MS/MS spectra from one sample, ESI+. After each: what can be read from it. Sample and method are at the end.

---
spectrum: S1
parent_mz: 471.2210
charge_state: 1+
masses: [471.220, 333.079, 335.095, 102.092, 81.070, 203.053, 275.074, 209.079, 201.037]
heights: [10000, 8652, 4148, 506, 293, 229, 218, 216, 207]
C21H36NaO10+; most likely C21H36O10 as [M+Na]+. No structure assigned. Confidence 0.99. Retention time: 9.1 min.
Ranked candidates for C21H36O10 [M+Na]+: CC(C)=CCCC(C)=CCOC1OC(COC2OC(CO)C(O)C2O)C(O)C(O)C1O, p=9%; Linalyl beta-vicianoside, C=CC(C)(CCC=C(C)C)OC1OC(COC2OCC(O)C(O)C2O)C(O)C(O)C1O, p=6%; C=CC(C)(CCC=C(C)C)OC1OC(COC2OC(CO)C(O)C2O)C(O)C(O)C1O, p=5%; C=CC(C)(CCC=C(C)C)OC1OC(COC2OCC(O)(CO)C2O)C(O)C(O)C1O, p=4%; none of these, p=76%
Peak assignments: 471.220 = C21H36NaO10+ (precursor); 335.095 = C11H20NaO10+ (loss of C10H16); 333.079 = C11H18NaO10+ (loss of C10H18)

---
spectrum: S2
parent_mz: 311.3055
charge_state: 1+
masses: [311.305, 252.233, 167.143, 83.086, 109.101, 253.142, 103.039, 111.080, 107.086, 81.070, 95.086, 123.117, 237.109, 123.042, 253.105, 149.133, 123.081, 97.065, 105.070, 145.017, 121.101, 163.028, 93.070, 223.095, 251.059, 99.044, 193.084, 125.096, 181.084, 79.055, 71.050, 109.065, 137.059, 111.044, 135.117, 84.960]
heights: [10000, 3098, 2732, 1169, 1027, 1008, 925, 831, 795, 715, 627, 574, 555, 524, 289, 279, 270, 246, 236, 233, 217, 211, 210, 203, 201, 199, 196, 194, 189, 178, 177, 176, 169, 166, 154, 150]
The ion is C19H39N2O+. Another ion of the same compound would help confirm this. Confidence 0.94. Retention time: 9.1 min.
Peak assignments: 311.305 = C19H39N2O+ (precursor); 252.233 = C16H30NO+ (loss of C3H9N); 167.143 = C11H19O+ (loss of C8H20N2); 149.133 = C11H17+ (loss of C8H22N2O); 135.117 = C10H15+ (loss of C9H24N2O); 125.096 = C8H13O+ (loss of C11H26N2); 123.117 = C9H15+ (loss of C10H24N2O); 123.081 = C8H11O+ (loss of C11H28N2); 121.101 = C9H13+ (loss of C10H26N2O); 111.080 = C7H11O+; 109.101 = C8H13+; 109.065 = C7H9O+; 107.086 = C8H11+; 105.070 = C8H9+; 97.065 = C6H9O+; 95.086 = C7H11+; 93.070 = C7H9+; 83.086 = C6H11+; 81.070 = C6H9+; 79.055 = C6H7+; 71.050 = C4H7O+

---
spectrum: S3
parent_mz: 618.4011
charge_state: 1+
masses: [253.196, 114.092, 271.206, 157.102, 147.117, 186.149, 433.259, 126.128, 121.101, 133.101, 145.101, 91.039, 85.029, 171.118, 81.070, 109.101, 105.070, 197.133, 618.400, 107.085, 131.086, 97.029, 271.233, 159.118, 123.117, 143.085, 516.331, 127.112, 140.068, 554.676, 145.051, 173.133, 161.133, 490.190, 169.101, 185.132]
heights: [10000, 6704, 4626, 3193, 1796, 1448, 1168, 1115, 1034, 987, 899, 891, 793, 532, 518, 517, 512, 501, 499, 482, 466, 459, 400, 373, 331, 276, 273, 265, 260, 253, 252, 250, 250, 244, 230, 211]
C35H56NO8+; most likely C35H55NO8 as [M+H]+. No structure assigned. Likely class: Steroids and steroid derivatives. Confidence 0.97. Retention time: 9.2 min.
Ranked candidates for C35H55NO8 [M+H]+: CC(=O)N1CC(C)CCC12OC1CC3C4CC=C5CC(OC6OC(CO)C(O)C(O)C6O)CCC5(C)C4CCC3(C)C1C2C (in silico), p=21%; none of these, p=79%
Peak assignments: 618.400 = C35H56NO8+ (precursor); 433.259 = C25H37O6+ (loss of C10H19NO2); 271.206 = C19H27O+; 253.196 = C19H25+; 197.133 = C15H17+; 186.149 = C10H20NO2+; 171.118 = C13H15+; 157.102 = C12H13+; 147.117 = C11H15+; 145.101 = C11H13+; 133.101 = C10H13+; 131.086 = C10H11+; 126.128 = C8H16N+; 121.101 = C9H13+; 114.092 = C6H12NO+; 109.101 = C8H13+; 107.085 = C8H11+; 105.070 = C8H9+; 97.029 = C5H5O2+; 91.039 = C3H7O3+; 85.029 = C4H5O2+; 81.070 = C6H9+

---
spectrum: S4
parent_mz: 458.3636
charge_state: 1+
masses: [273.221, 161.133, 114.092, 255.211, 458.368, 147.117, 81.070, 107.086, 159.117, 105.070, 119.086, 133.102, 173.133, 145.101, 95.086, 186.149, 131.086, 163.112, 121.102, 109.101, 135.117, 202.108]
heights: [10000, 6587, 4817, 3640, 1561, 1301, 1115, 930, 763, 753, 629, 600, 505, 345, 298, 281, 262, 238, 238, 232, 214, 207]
C29H48NO3+; most likely C29H47NO3 as [M+H]+. No structure assigned. Likely class: Steroids and steroid derivatives. Confidence 0.98. Retention time: 9.2 min.
Ranked candidates for C29H47NO3 [M+H]+: CC(=O)N1CC(C)CCC12OC1CC3C4CCC5CC(O)CCC5(C)C4CCC3(C)C1C2C, p=53%; CC(=O)NCC(C)CCC1=C(C)C2C(CC3C4CCC5CC(O)CCC5(C)C4CCC32C)O1, p=7%; CC(=O)OC1CCC2(C)C(CCC3C2CCC2(C)C3CC3OC4(CCC(C)CN4)C(C)C32)C1, p=6%; none of these, p=34%
Peak assignments: 458.368 = C29H48NO3+ (precursor); 273.221 = C19H29O+ (loss of C10H19NO2); 255.211 = C19H27+; 173.133 = C13H17+; 161.133 = C12H17+; 159.117 = C12H15+; 147.117 = C11H15+; 133.102 = C10H13+; 119.086 = C9H11+; 114.092 = C6H12NO+; 107.086 = C8H11+; 105.070 = C8H9+; 81.070 = C6H9+

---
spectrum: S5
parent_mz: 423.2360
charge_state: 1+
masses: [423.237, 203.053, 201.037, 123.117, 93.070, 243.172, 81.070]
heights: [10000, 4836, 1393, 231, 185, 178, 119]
C21H36NaO7+; most likely C21H36O7 as [M+Na]+. No structure assigned. Confidence 0.92. Retention time: 9.3 min.
Ranked candidates for C21H36O7 [M+Na]+: C=CC(C)(CCC=C(C)C(O)CC=C(C)C)OC1OC(CO)C(O)C(O)C1O, p=10%; none of these, p=90%
Peak assignments: 423.237 = C21H36NaO7+ (precursor); 203.053 = C6H12NaO6+; 201.037 = C6H10NaO6+; 123.117 = C9H15+

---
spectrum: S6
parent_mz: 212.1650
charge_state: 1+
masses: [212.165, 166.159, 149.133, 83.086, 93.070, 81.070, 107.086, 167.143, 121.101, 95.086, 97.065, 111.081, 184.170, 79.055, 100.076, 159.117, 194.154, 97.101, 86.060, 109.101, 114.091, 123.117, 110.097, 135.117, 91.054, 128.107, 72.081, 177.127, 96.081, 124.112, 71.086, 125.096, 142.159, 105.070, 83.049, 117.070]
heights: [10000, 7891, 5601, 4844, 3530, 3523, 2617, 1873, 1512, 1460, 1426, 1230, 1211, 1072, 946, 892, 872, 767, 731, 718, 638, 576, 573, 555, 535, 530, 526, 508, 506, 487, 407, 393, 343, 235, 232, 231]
The ion is C12H22NO2+. Confidence 1.00. Retention time: 9.6 min.
Peak assignments: 212.165 = C12H22NO2+ (precursor); 194.154 = C12H20NO+ (loss of H2O); 184.170 = C11H22NO+ (loss of CO); 177.127 = C12H17O+ (loss of H2O + NH3); 167.143 = C11H19O+ (loss of CH3NO); 166.159 = C11H20N+ (loss of CH2O2); 159.117 = C12H15+ (loss of 2 H2O + NH3); 149.133 = C11H17+ (loss of CH5NO2); 142.159 = C9H20N+ (loss of C3H2O2); 135.117 = C10H15+ (loss of C2H7NO2); 128.107 = C7H14NO+ (loss of C5H8O); 125.096 = C8H13O+ (loss of C4H9NO); 124.112 = C8H14N+ (loss of C4H8O2); 123.117 = C9H15+ (loss of C3H7NO2); 121.101 = C9H13+ (loss of C3H9NO2); 114.091 = C6H12NO+ (loss of C6H10O); 111.081 = C7H11O+ (loss of C5H11NO); 110.097 = C7H12N+ (loss of C5H10O2); 109.101 = C8H13+ (loss of C4H9NO2); 107.086 = C8H11+ (loss of C4H11NO2); 100.076 = C5H10NO+ (loss of C7H12O); 97.101 = C7H13+ (loss of C5H9NO2); 97.065 = C6H9O+ (loss of C6H13NO); 96.081 = C6H10N+ (loss of C6H12O2); 95.086 = C7H11+ (loss of C5H11NO2); 93.070 = C7H9+ (loss of C5H13NO2); 91.054 = C7H7+ (loss of C5H15NO2); 86.060 = C4H8NO+ (loss of C8H14O); 83.086 = C6H11+ (loss of C6H11NO2); 81.070 = C6H9+ (loss of C6H13NO2); 79.055 = C6H7+ (loss of C6H15NO2); 72.081 = C4H10N+ (loss of C8H12O2); 71.086 = C5H11+ (loss of C7H11NO2)

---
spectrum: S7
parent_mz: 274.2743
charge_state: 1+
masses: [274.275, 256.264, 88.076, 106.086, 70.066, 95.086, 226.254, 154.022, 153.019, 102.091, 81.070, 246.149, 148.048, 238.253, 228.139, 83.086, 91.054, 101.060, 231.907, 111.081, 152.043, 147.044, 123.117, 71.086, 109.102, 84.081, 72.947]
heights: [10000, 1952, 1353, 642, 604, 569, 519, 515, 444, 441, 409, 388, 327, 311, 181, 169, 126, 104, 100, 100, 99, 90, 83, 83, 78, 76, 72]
The ion is C16H36NO2+. Confidence 1.00. Retention time: 9.7 min.
Peak assignments: 274.275 = C16H36NO2+ (precursor); 256.264 = C16H34NO+ (loss of H2O); 238.253 = C16H32N+ (loss of 2 H2O); 226.254 = C15H32N+ (loss of CH4O2); 123.117 = C9H15+ (loss of C7H21NO2); 111.081 = C7H11O+ (loss of C9H25NO); 101.060 = C5H9O2+ (loss of C11H27N); 95.086 = C7H11+ (loss of C9H25NO2); 83.086 = C6H11+ (loss of C10H25NO2); 81.070 = C6H9+ (loss of C10H27NO2); 71.086 = C5H11+

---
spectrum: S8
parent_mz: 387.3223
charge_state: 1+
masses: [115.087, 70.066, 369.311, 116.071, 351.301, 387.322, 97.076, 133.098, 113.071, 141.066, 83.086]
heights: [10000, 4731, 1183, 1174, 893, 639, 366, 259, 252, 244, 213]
[M+H]+ of C21H42N2O4. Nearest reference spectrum 3-hydroxyhexadecanoyl ornithine, C(CC)CCCCCCCCCCC(O)CC(=O)NC(CCCN)C(=O)O; the fit is partial, so an isomer is as likely. Chain, branch and double-bond positions are not determined. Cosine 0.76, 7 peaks. Retention time: 9.9 min.
Peak assignments: 387.322 = C21H43N2O4+ (precursor); 369.311 = C21H41N2O3+ (loss of H2O); 351.301 = C21H39N2O2+ (loss of 2 H2O); 133.098 = C5H13N2O2+; 116.071 = C5H10NO2+; 115.087 = C5H11N2O+; 113.071 = C5H9N2O+; 83.086 = C6H11+; 70.066 = C4H8N+

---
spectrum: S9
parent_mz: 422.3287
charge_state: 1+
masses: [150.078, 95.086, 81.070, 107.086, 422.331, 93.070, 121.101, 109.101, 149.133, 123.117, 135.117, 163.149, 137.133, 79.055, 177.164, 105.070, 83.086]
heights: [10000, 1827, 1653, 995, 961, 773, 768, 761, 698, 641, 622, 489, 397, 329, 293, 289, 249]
C26H40N5+; most likely C26H40N5 as [M]+. No structure assigned. Confidence 0.96. Retention time: 10.3 min.
Ranked candidates for C26H40N5 [M]+: CC(=CC[n+]1cn(C)c2ncnc(N)c21)CCC1(C)C(C)CCC2(C)C(C)=CCCC21, p=17%; CC(=CCn1c[n+](C)c2ncnc(N)c21)CCC1(C)C2=CCCC(C)(C)C2CCC1C, p=13%; CC(=CCn1c[n+](C)c2c(N)ncnc21)CCC1(C)C(C)CCC2(C)C(C)=CCCC21, p=12%; agelasine D, C=C1CCC2C(C)(C)CCCC2(C)C1CCC(C)=CCn1c[n+](C)c2ncnc(N)c21, p=7%; CC(=CC[N+]1=CN(C)c2nncc(N)c21)CCC1(C)C2=CCCC(C)(C)C2CCC1C, p=7%; none of these, p=44%
Peak assignments: 422.331 = C26H40N5+ (precursor); 163.149 = C12H19+; 150.078 = C6H8N5+; 149.133 = C11H17+; 135.117 = C10H15+; 123.117 = C9H15+; 121.101 = C9H13+; 109.101 = C8H13+; 107.086 = C8H11+; 95.086 = C7H11+; 93.070 = C7H9+; 81.070 = C6H9+

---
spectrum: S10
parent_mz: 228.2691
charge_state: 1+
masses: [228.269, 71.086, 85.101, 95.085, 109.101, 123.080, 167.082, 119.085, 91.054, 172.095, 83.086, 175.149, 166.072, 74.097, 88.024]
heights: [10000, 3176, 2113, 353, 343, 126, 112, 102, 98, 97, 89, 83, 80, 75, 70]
The ion is C15H34N+. Confidence 1.00. Retention time: 10.3 min.
Peak assignments: 228.269 = C15H34N+ (precursor); 85.101 = C6H13+ (loss of C9H21N); 71.086 = C5H11+ (loss of C10H23N)

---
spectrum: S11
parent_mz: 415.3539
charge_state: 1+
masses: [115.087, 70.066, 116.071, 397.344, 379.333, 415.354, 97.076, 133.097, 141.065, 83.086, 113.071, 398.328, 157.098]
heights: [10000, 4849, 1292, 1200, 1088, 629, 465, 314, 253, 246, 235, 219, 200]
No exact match. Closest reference: 3-hydroxyhexadecanoyl ornithine, CCCCCCCCCCCCCC(O)CC(=O)NC(CCCN)C(=O)O ([M+H]+ 387.3217), shifted by +28.0313 (+C2H4). Likely C23H46N2O4, observed as [M+H]+. The formula is firmer than the structure. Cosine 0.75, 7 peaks. Retention time: 10.5 min.
Peak assignments: 415.354 = C23H47N2O4+ (precursor); 397.344 = C23H45N2O3+ (loss of H2O); 379.333 = C23H43N2O2+ (loss of 2 H2O); 133.097 = C5H13N2O2+; 116.071 = C5H10NO2+; 115.087 = C5H11N2O+; 113.071 = C5H9N2O+; 83.086 = C6H11+; 70.066 = C4H8N+

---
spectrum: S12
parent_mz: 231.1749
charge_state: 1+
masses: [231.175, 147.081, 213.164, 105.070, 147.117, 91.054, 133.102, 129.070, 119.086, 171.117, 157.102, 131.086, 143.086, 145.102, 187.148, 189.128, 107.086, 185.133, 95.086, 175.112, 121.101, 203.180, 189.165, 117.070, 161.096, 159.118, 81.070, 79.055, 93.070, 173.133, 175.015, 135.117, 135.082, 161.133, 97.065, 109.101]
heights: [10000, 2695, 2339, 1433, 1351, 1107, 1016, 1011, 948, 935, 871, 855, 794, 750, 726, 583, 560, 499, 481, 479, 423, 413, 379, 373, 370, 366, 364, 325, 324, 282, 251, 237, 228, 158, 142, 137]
The ion is C16H23O+. Confidence 1.00. Retention time: 10.8 min.
Peak assignments: 231.175 = C16H23O+ (precursor); 213.164 = C16H21+ (loss of H2O); 203.180 = C15H23+ (loss of CO); 189.165 = C14H21+ (loss of C2H2O); 189.128 = C13H17O+ (loss of C3H6); 187.148 = C14H19+ (loss of C2H4O); 185.133 = C14H17+ (loss of C2H6O); 175.112 = C12H15O+ (loss of C4H8); 173.133 = C13H17+ (loss of C3H6O); 171.117 = C13H15+ (loss of C3H8O); 161.133 = C12H17+ (loss of C4H6O); 161.096 = C11H13O+ (loss of C5H10); 159.118 = C12H15+ (loss of C4H8O); 157.102 = C12H13+ (loss of C4H10O); 147.117 = C11H15+ (loss of C5H8O); 147.081 = C10H11O+ (loss of C6H12); 145.102 = C11H13+ (loss of C5H10O); 143.086 = C11H11+ (loss of C5H12O); 135.117 = C10H15+ (loss of C6H8O); 133.102 = C10H13+ (loss of C6H10O); 131.086 = C10H11+ (loss of C6H12O); 129.070 = C10H9+ (loss of C6H14O); 121.101 = C9H13+ (loss of C7H10O); 119.086 = C9H11+ (loss of C7H12O); 117.070 = C9H9+ (loss of C7H14O); 109.101 = C8H13+ (loss of C8H10O); 107.086 = C8H11+ (loss of C8H12O); 105.070 = C8H9+ (loss of C8H14O); 97.065 = C6H9O+ (loss of C10H14); 95.086 = C7H11+ (loss of C9H12O); 93.070 = C7H9+ (loss of C9H14O); 91.054 = C7H7+ (loss of C9H16O); 81.070 = C6H9+ (loss of C10H14O); 79.055 = C6H7+ (loss of C10H16O)

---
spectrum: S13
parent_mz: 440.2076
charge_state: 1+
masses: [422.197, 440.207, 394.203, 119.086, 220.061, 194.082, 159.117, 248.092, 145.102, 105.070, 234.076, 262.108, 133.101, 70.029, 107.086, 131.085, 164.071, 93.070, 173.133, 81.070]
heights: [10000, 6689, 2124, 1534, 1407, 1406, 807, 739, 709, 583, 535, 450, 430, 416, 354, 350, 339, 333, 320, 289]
The ion is C25H30NO6+. Confidence 0.97. Retention time: 10.9 min.
Peak assignments: 440.207 = C25H30NO6+ (precursor); 422.197 = C25H28NO5+ (loss of H2O); 394.203 = C24H28NO4+ (loss of CH2O2); 262.108 = C14H16NO4+ (loss of C11H14O2); 248.092 = C13H14NO4+ (loss of C12H16O2); 234.076 = C12H12NO4+; 220.061 = C11H10NO4+; 194.082 = C10H12NO3+; 159.117 = C12H15+; 145.102 = C11H13+; 133.101 = C10H13+; 119.086 = C9H11+; 105.070 = C8H9+; 70.029 = C3H4NO+

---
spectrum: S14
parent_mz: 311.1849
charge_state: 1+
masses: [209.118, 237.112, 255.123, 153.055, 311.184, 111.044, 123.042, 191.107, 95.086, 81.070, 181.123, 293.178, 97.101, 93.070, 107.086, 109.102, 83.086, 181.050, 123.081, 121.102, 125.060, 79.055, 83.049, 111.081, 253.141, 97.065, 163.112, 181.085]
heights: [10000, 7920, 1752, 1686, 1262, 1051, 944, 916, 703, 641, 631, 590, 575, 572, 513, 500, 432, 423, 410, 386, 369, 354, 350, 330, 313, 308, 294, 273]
Best ion formula, uncertain: C17H27O5+. Confidence 0.89. Retention time: 11.0 min.
Peak assignments: 311.184 = C17H27O5+ (precursor); 255.123 = C13H19O5+ (loss of C4H8); 237.112 = C13H17O4+ (loss of C4H10O); 209.118 = C12H17O3+ (loss of C5H10O2); 191.107 = C12H15O2+ (loss of C5H12O3); 181.123 = C11H17O2+ (loss of C6H10O3); 181.050 = C9H9O4+ (loss of C8H18O); 153.055 = C8H9O3+ (loss of C9H18O2); 123.081 = C8H11O+ (loss of C9H16O4); 111.044 = C6H7O2+; 109.102 = C8H13+; 107.086 = C8H11+; 97.101 = C7H13+; 95.086 = C7H11+; 93.070 = C7H9+; 83.086 = C6H11+; 81.070 = C6H9+

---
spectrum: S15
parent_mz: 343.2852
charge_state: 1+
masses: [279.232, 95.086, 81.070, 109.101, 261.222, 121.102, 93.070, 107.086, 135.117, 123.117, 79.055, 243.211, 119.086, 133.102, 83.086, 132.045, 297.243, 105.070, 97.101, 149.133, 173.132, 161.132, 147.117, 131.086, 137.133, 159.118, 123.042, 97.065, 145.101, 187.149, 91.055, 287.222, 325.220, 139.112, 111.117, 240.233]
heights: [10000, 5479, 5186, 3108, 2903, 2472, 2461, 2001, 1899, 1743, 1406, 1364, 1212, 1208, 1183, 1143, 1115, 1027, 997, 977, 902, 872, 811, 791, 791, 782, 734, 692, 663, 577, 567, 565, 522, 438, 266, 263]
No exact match. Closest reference: FA 18:2 ethyl ester ([M+H]+ 309.2788), shifted by +34.0055 (+H2O2). Likely C20H38O4, observed as [M+H]+. Treat the relationship as a lead only. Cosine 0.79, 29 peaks. Retention time: 11.1 min.
Peak assignments: 297.243 = C18H33O3+ (loss of C2H6O); 279.232 = C18H31O2+ (loss of C2H8O2); 161.132 = C12H17+ (loss of C8H22O4); 149.133 = C11H17+ (loss of C9H22O4); 147.117 = C11H15+ (loss of C9H24O4); 139.112 = C9H15O+; 137.133 = C10H17+; 135.117 = C10H15+; 133.102 = C10H13+; 123.117 = C9H15+; 121.102 = C9H13+; 119.086 = C9H11+; 111.117 = C8H15+; 109.101 = C8H13+; 107.086 = C8H11+; 105.070 = C8H9+; 97.101 = C7H13+; 97.065 = C6H9O+; 95.086 = C7H11+; 93.070 = C7H9+; 91.055 = C7H7+; 83.086 = C6H11+; 81.070 = C6H9+; 79.055 = C6H7+

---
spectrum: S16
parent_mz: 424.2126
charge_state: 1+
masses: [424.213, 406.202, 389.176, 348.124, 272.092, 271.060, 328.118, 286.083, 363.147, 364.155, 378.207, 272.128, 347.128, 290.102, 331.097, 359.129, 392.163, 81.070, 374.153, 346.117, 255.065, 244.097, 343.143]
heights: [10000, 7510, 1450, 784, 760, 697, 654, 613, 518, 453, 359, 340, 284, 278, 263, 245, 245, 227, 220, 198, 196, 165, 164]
Best ion formula, uncertain: C25H30NO5+. Confidence 0.50. Retention time: 11.2 min.
Peak assignments: 424.213 = C25H30NO5+ (precursor); 406.202 = C25H28NO4+ (loss of H2O); 389.176 = C25H25O4+ (loss of H2O + NH3); 378.207 = C24H28NO3+ (loss of CH2O2); 364.155 = C22H22NO4+ (loss of C3H8O); 328.118 = C18H18NO5+ (loss of C7H12); 272.128 = C16H18NO3+ (loss of C9H12O2); 272.092 = C15H14NO4+ (loss of C10H16O); 271.060 = C15H11O5+ (loss of C10H19N)

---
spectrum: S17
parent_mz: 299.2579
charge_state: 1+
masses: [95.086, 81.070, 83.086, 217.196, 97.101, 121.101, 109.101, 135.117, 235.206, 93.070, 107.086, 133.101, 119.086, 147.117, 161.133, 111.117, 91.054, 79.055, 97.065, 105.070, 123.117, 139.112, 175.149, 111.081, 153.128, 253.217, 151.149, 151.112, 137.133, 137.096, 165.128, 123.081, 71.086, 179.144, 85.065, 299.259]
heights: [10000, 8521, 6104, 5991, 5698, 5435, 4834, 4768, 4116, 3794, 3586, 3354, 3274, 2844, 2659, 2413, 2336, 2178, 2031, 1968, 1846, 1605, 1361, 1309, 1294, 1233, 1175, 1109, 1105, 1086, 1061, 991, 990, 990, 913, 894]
The ion is C18H35O3+. Confidence 1.00. Retention time: 11.5 min.
Peak assignments: 299.259 = C18H35O3+ (precursor); 253.217 = C16H29O2+ (loss of C2H6O); 235.206 = C16H27O+ (loss of C2H8O2); 217.196 = C16H25+ (loss of C2H10O3); 161.133 = C12H17+ (loss of C6H18O3); 153.128 = C10H17O+ (loss of C8H18O2); 151.149 = C11H19+ (loss of C7H16O3); 151.112 = C10H15O+ (loss of C8H20O2); 147.117 = C11H15+ (loss of C7H20O3); 139.112 = C9H15O+ (loss of C9H20O2); 137.133 = C10H17+ (loss of C8H18O3); 137.096 = C9H13O+ (loss of C9H22O2); 135.117 = C10H15+ (loss of C8H20O3); 133.101 = C10H13+ (loss of C8H22O3); 123.117 = C9H15+ (loss of C9H20O3); 123.081 = C8H11O+ (loss of C10H24O2); 121.101 = C9H13+ (loss of C9H22O3); 119.086 = C9H11+ (loss of C9H24O3); 111.117 = C8H15+ (loss of C10H20O3); 111.081 = C7H11O+ (loss of C11H24O2); 109.101 = C8H13+ (loss of C10H22O3); 107.086 = C8H11+ (loss of C10H24O3); 105.070 = C8H9+ (loss of C10H26O3); 97.101 = C7H13+; 97.065 = C6H9O+; 95.086 = C7H11+; 93.070 = C7H9+; 91.054 = C7H7+; 85.065 = C5H9O+; 83.086 = C6H11+; 81.070 = C6H9+; 79.055 = C6H7+; 71.086 = C5H11+

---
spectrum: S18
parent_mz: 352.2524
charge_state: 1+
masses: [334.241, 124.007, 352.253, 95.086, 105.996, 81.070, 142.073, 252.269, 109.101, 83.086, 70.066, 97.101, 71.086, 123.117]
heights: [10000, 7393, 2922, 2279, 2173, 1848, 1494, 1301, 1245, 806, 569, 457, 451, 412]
C17H38NO4S+; most likely C17H37NO4S as [M+H]+. No structure assigned. Confidence 0.99. Retention time: 11.6 min.
Ranked candidates for C17H37NO4S [M+H]+: Capnine, CC(C)CCCCCCCCCCCC(O)C(N)CS(=O)(=O)O, p=30%; CCCCCCCCCCCCCCC(O)C(N)CS(=O)(=O)O (in silico), p=8%; none of these, p=62%
Peak assignments: 352.253 = C17H38NO4S+ (precursor); 334.241 = C17H36NO3S+ (loss of H2O); 252.269 = C17H34N+ (loss of H4O4S); 124.007 = C2H6NO3S+; 123.117 = C9H15+; 109.101 = C8H13+; 105.996 = C2H4NO2S+; 97.101 = C7H13+; 95.086 = C7H11+; 83.086 = C6H11+; 81.070 = C6H9+; 71.086 = C5H11+; 70.066 = C4H8N+

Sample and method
Organism: Solanum lycopersicum
MS platform: Q Exactive
Study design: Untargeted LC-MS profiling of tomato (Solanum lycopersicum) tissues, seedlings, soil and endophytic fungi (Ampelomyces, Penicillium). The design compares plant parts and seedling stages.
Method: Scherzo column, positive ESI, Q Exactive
Extract: moist swab (50% ethanol)
Material: Surface
Title: Tomato Endophyte Positive Mode
Tags: Tomato, Endophyte
